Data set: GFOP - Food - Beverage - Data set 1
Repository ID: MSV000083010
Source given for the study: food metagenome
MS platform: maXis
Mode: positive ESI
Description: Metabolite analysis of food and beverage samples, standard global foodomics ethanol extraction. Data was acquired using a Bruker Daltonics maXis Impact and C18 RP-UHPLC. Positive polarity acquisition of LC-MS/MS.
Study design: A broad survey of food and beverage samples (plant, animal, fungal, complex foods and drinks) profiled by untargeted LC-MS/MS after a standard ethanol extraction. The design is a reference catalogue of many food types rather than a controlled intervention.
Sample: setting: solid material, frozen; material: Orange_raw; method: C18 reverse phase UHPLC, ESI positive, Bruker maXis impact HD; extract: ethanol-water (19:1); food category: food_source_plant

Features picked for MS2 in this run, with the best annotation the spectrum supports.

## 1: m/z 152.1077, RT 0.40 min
Small peaks, <10%	104.0595 / 95.0506 / 77.0399 / 107.0505 / 92.0589 / 102.0464 / 134.0608 / 94.0430 / 81.0346
Mid-size peaks, 10-30%	93.0710 [C7H9+ loss of C2H5NO] / 105.0451 / 122.0687
Big peaks, >30%	121.0654 [C8H9O+ loss of CH5N] / 103.0552 [C8H7+ loss of CH7NO] / 91.0555 [C7H7+ loss of C2H7NO]
-> Ion formula probably C9H14NO+. Possibly formed in the source.

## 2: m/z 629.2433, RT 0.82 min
Small peaks, <10%	469.1953
Mid-size peaks, 10-30%	468.1930
Big peaks, >30%	467.1901 [C21H32NaO10+] / 629.2401 [C27H42NaO15+ precursor]
-> Ion C27H42NaO15+, likely [M+Na]+ of C27H42O15; structure open.

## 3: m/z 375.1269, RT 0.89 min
Small peaks, <10%	315.1053 [C12H20NaO8+ loss of C2H4O2] / 213.0756 [C10H13O5+] / 237.0283 / 231.0851 [C8H16NaO6+] / 357.1185 [C14H22NaO9+ loss of H2O] / 273.0960 [C10H18NaO7+] / 329.0866 [C12H18NaO9+ loss of C2H6O] / 265.0635 / 146.9983 / 186.0461
Mid-size peaks, 10-30%	185.0419 [C6H10NaO5+] / 313.1267 [C13H22NaO7+ loss of CH2O3]
Big peaks, >30%	375.1265 [C14H24NaO10+ precursor]
-> Ion C14H24NaO10+, likely [M+Na]+ of C14H24O10; structure open.
Ranked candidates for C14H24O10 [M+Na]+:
  CCOC1OC(COC(=O)CC(C)(O)CC(=O)O)C(O)C(O)C1O, p=0.11
  CCOC1OC(CO)C(OC(=O)CC(C)(O)CC(=O)O)C(O)C1O, p=0.05
  other, p=0.84

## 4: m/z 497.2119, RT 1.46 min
Small peaks, <10%	202.0919 / 190.0872 [C11H12NO2+] / 103.0391 [C4H7O3+] / 161.0799 / 322.1288 [C16H20NO6+] / 145.0482
Mid-size peaks, 10-30%	127.0387 [C6H7O3+] / 191.1229
Big peaks, >30%	160.0761 [C10H10NO+] / 148.0773 / 497.2141 [C23H33N2O10+ precursor]
-> Ion C23H33N2O10+, likely [M+H]+ of C23H32N2O10; structure open. Likely class: Saccharolipids.
Ranked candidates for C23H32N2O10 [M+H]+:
  CNCCc1c[nH]c2ccc(OC3OC(COC(=O)CC(C)(O)CC(=O)O)C(O)C(O)C3O)cc12 (in silico), p=0.18
  other, p=0.82

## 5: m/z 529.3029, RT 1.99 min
Small peaks, <10%	248.1284 [C14H18NO3+] / 145.0281
Mid-size peaks, 10-30%	266.1577 / 178.0577
Big peaks, >30%	177.0551 [C10H9O3+] / 265.1551 [C14H21N2O3+]
-> Ion formula C28H41N4O6+; adduct and structure open.

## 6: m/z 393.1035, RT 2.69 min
Small peaks, <10%	97.0287 [C5H5O2+] / 128.0429 / 213.0397 [C9H9O6+] / 129.0185 [C5H5O4+] / 231.0502 [C9H11O7+] / 81.0351 / 193.0503 / 253.0739 / 100.0484 / 187.0586 / 147.0301
Mid-size peaks, 10-30%	99.0450 [C5H7O2+] / 145.0505 [C6H9O4+] / 103.0402 [C4H7O3+] / 85.0300
Big peaks, >30%	127.0394 [C6H7O3+] / 109.0286 [C6H5O2+]
-> Ion formula C15H21O12+; adduct and structure open.

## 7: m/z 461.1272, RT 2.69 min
Small peaks, <10%	127.0401 [C6H7O3+] / 307.0705 / 255.0826 / 265.0595 / 283.0715 / 356.1415 / 313.1295 [C15H21O7+] / 349.0828 / 317.0858 [C11H18NaO9+] / 247.0503 / 419.1437 / 219.0187 / 371.0966
Mid-size peaks, 10-30%	375.1258 [C14H24NaO10+ loss of C3H2O3] / 185.0420 [C6H10NaO5+] / 418.1394 / 357.1165 [C14H22NaO9+] / 273.0954 [C10H18NaO7+] / 399.1281 [C16H24NaO10+ loss of CH2O3]
Big peaks, >30%	461.1265 [C17H26NaO13+ precursor] / 417.1372 [C16H26NaO11+ loss of CO2] / 355.1364 [C15H24NaO8+]
-> Ion C17H26NaO13+, likely [M+Na]+ of C17H26O13; structure open.

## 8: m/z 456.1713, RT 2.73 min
Small peaks, <10%	261.0300 / 85.0297 [C4H5O2+] / 385.1025 / 339.0701 / 355.1393 / 128.0423 / 187.0614 [C8H11O5+] / 129.0185 [C5H5O4+] / 325.0793 [C11H17O11+]
Mid-size peaks, 10-30%	109.0288 [C6H5O2+] / 307.0717 / 349.0787 / 145.0505 [C6H9O4+] / 265.0589 / 213.0404 [C9H9O6+] / 417.1388 / 231.0500 [C9H11O7+] / 99.0453 [C5H7O2+] / 103.0404 / 97.0293 [C5H5O2+] / 283.0708
Big peaks, >30%	127.0403 [C6H7O3+]
-> Ion C17H30NO13+, likely [M+NH4]+ of C17H26O13; structure open.

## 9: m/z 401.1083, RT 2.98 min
Small peaks, <10%	149.0604 [C9H9O2+] / 117.0354 / 146.0332
Mid-size peaks, 10-30%	178.0587
Big peaks, >30%	177.0552 [C10H9O3+] / 145.0290 [C9H5O2+]
-> Ion C17H21O11+, likely [M+H]+ of C17H20O11; structure open.

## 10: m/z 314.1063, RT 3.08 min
Small peaks, <10%	162.0641 / 134.0702 / 115.0551 [C9H7+] / 143.0572 / 91.0549 / 194.0923 / 118.0408
Mid-size peaks, 10-30%	193.0869 [C11H13O3+] / 105.0705 [C8H9+]
Big peaks, >30%	161.0604 [C10H9O2+] / 133.0649 [C9H9O+]
-> Ion formula C14H20NO5S+; adduct and structure open.

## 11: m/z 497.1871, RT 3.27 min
Small peaks, <10%	271.0833 [C12H15O7+] / 85.0305 / 128.0440 / 205.0716 [C8H13O6+] / 289.0941 [C12H17O8+] / 229.0717 [C10H13O6+] / 163.0607 [C6H11O5+] / 253.0708 / 169.0508
Mid-size peaks, 10-30%	103.0402 [C4H7O3+] / 97.0295 [C5H5O2+] / 187.0612 [C8H11O5+] / 109.0292 [C6H5O2+] / 99.0445 [C5H7O2+]
Big peaks, >30%	127.0397 [C6H7O3+] / 145.0495 [C6H9O4+]
-> Ion formula C20H33O14+; adduct and structure open.

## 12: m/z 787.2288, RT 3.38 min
Small peaks, <10%	319.0725 / 129.0556 / 481.1237 / 85.0299
Mid-size peaks, 10-30%	318.0698 / 480.1223
Big peaks, >30%	317.0664 [C16H13O7+] / 479.1187 [C22H23O12+]
-> Ion formula C34H43O21+; adduct and structure open.
Ranked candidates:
  COc1cc(-c2oc3cc(OC4OC(COC5OC(C)C(O)C(O)C5O)C(O)C(O)C4O)cc(O)c3c(=O)c2OC2OC(CO)C(O)C(O)C2O)ccc1O as [M+H]+, p=0.12
  COc1cc(-c2oc3cc(OC4OC(CO)C(O)C(O)C4O)cc(O)c3c(=O)c2OC2OC(COC3OC(C)C(O)C(O)C3O)C(O)C(O)C2O)ccc1O as [M+H]+, p=0.08
  COc1ccc(-c2oc3cc(OC4OC(CO)C(O)C(O)C4O)cc(O)c3c(=O)c2OC2OC(COC3OC(C)C(O)C(O)C3O)C(O)C(O)C2O)cc1O as [M+H]+, p=0.07
  COc1cc(-c2[o+]c3cc(O)cc(OC4OC(CO)C(O)C(O)C4O)c3cc2OC2OC(COC3OC(C)C(O)C(O)C3O)C(O)C(O)C2O)cc(O)c1O as [M]+, p=0.07
  other, p=0.66

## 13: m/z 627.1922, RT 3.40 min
Small peaks, <10%	149.0240 [C8H5O3+] / 167.0337 [C8H7O4+] / 302.0755 / 263.0555 [C13H11O6+] / 193.0512 [C10H9O4+] / 154.0213 / 281.0680 / 315.0876 / 241.0503 / 299.0767
Mid-size peaks, 10-30%	320.0845 / 85.0299 / 624.0307 / 274.0794 / 137.0597 [C8H9O2+] / 129.0554 [C6H9O3+] / 245.0824 [C14H13O4+]
Big peaks, >30%	319.0824 [C16H15O7+] / 273.0766 [C15H13O5+] / 153.0190 [C7H5O4+] / 301.0710 [C16H13O6+] / 195.0292 [C9H7O5+]
-> Ion C28H35O16+, likely [M+H]+ of C28H34O16; structure open. Likely class: Flavonoids.
Ranked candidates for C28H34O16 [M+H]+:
  COc1ccc(C2Oc3cc(OC4OC(CO)C(O)C(O)C4OC4OC(C)C(O)C(O)C4O)cc(O)c3C(=O)C2O)cc1O, p=0.07
  COc1cc(C2Oc3cc(O)cc(O)c3C(=O)C2OC2OC(COC3OC(C)C(O)C(O)C3O)C(O)C(O)C2O)ccc1O, p=0.04
  other, p=0.89

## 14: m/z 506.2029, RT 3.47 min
Small peaks, <10%	150.0919 [C9H12NO+] / 327.1417 / 206.1190 [C12H16NO2+] / 190.0871 [C11H12NO2+] / 145.0648 [C10H9O+] / 121.0288 / 488.1951
Mid-size peaks, 10-30%	145.0285 [C9H5O2+] / 178.0586
Big peaks, >30%	177.0553 [C10H9O3+] / 326.1401 [C19H20NO4+]
-> Ion C25H32NO10+, likely [M+H]+ of C25H31NO10; structure open.

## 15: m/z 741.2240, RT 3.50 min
Small peaks, <10%	430.1143 / 435.1310 [C21H23O10+] / 596.1656 / 315.0924 / 127.0434 / 195.0311 / 274.0815
Mid-size peaks, 10-30%	273.0760 [C15H13O5+] / 595.1645 [C27H31O15+] / 434.1165 / 272.0655
Big peaks, >30%	271.0612 [C15H11O5+] / 433.1145 [C21H21O10+]
-> Ion formula C33H41O19+; adduct and structure open.
Ranked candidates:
  Pelargonidin 3-robinobioside-5-glucoside, CC1OC(OCC2OC(Oc3cc4c(OC5OC(CO)C(O)C(O)C5O)cc(O)cc4[o+]c3-c3ccc(O)cc3)C(O)C(O)C2O)C(O)C(O)C1O as [M]+, p=0.15
  CC1OC(OC2C(Oc3cc(O)c4c(=O)cc(-c5ccc(OC6OC(CO)C(O)C(O)C6O)cc5)oc4c3)OC(CO)C(O)C2O)C(O)C(O)C1O as [M+H]+, p=0.06
  CC1OC(OCC2OC(Oc3cc4c(O)cc(OC5OC(CO)C(O)C(O)C5O)cc4[o+]c3-c3ccc(O)cc3)C(O)C(O)C2O)C(O)C(O)C1O as [M]+, p=0.03
  other, p=0.76

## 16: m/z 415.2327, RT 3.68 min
Small peaks, <10%	178.1317 / 111.0815 [C7H11O+] / 137.0965 [C9H13O+] / 133.1019 [C10H13+] / 145.0510 [C6H9O4+] / 165.0910 [C10H13O2+] / 85.0294 [C4H5O2+] / 199.1494 [C15H19+] / 107.0511 / 205.1606 / 97.0290 / 175.1486 / 161.0991 / 254.1848 / 149.0957 / 218.1624
Mid-size peaks, 10-30%	253.1799 [C15H25O3+] / 253.1411 / 236.1716 / 217.1587 [C15H21O+]
Big peaks, >30%	235.1697 [C15H23O2+] / 177.1275 [C12H17O+]
-> Ion C21H35O8+, likely [M+H]+ of C21H34O8; structure open. Likely class: Prenol lipids.

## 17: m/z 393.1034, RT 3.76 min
Small peaks, <10%	213.0401 [C9H9O6+] / 147.0303 / 231.0498 [C9H11O7+] / 87.0109 / 128.0421 / 153.0182 / 253.0755 / 105.0198 / 133.0650 / 211.0618 / 110.0345 / 157.1003 / 187.0618
Mid-size peaks, 10-30%	109.0301 / 99.0449 [C5H7O2+] / 145.0506 [C6H9O4+] / 103.0403 [C4H7O3+] / 129.0182 [C5H5O4+] / 97.0291 [C5H5O2+] / 85.0293 [C4H5O2+] / 81.0347 [C5H5O+]
Big peaks, >30%	127.0392 [C6H7O3+]
-> Ion formula C15H21O12+; adduct and structure open.

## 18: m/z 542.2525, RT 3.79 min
Small peaks, <10%	542.2567 [C25H40N3O8S+ precursor] / 145.0299 [C9H5O2+] / 377.1901 [C20H29N2O3S+] / 231.0433 / 467.2222 [C23H35N2O6S+ loss of C2H5NO2] / 525.2441 / 379.1807 [C17H31O7S+] / 396.2061 / 275.1471 [C17H23OS+] / 179.0487
Mid-size peaks, 10-30%	378.1731 / 395.2000 / 524.2430 [C25H38N3O7S+ loss of H2O] / 218.1629 / 130.0499 [C5H8NO3+] / 292.1735 [C17H26NOS+] / 450.2116 [C23H32NO8+ loss of C2H8N2S] / 250.1347
Big peaks, >30%	217.1590 [C15H21O+] / 249.1306 [C15H21OS+] / 449.2113 [C23H33N2O5S+ loss of C2H7NO3] / 177.0550 [C10H9O3+]
-> Ion C25H40N3O8S+, likely [M+H]+ of C25H39N3O8S; structure open. Likely class: Carboxylic acids and derivatives.

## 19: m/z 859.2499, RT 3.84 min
Small peaks, <10%	195.0303 [C9H7O5+] / 127.0395 [C6H7O3+] / 369.0986 [C20H17O7+] / 145.0500 [C6H9O4+] / 327.0873 [C18H15O6+] / 413.1244 [C22H21O8+] / 231.0508 [C9H11O7+] / 411.1091 [C22H19O8+] / 159.0298 [C6H7O5+] / 449.1459 / 263.0553 / 346.1032 / 281.0654 / 447.1313 / 219.0299 / 105.0191 / 85.0299 / 153.0186
Mid-size peaks, 10-30%	304.0909 / 345.0972 [C18H17O7+] / 431.1348 [C22H23O9+]
Big peaks, >30%	303.0871 [C16H15O6+]
-> Ion formula C37H47O23+; adduct and structure open.

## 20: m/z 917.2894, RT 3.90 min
Small peaks, <10%	449.1469 [C22H25O10+] / 327.0857 [C18H15O6+] / 411.1075 [C22H19O8+] / 263.0564 [C13H11O6+] / 163.0604 [C6H11O5+] / 447.1279 [C22H23O10+] / 177.0527 / 346.1004 / 465.1383 [C22H25O11+] / 432.1369 / 315.0880 [C17H15O6+] / 473.1449 / 289.0902
Mid-size peaks, 10-30%	304.0905 / 145.0498 [C6H9O4+] / 431.1347 [C22H23O9+] / 127.0391 [C6H7O3+] / 369.0982 [C20H17O7+] / 195.0299 [C9H7O5+] / 413.1237 [C22H21O8+]
Big peaks, >30%	303.0869 [C16H15O6+] / 345.0981 [C18H17O7+]
-> Ion C40H53O24+, likely [M+H]+ of C40H52O24; structure open.
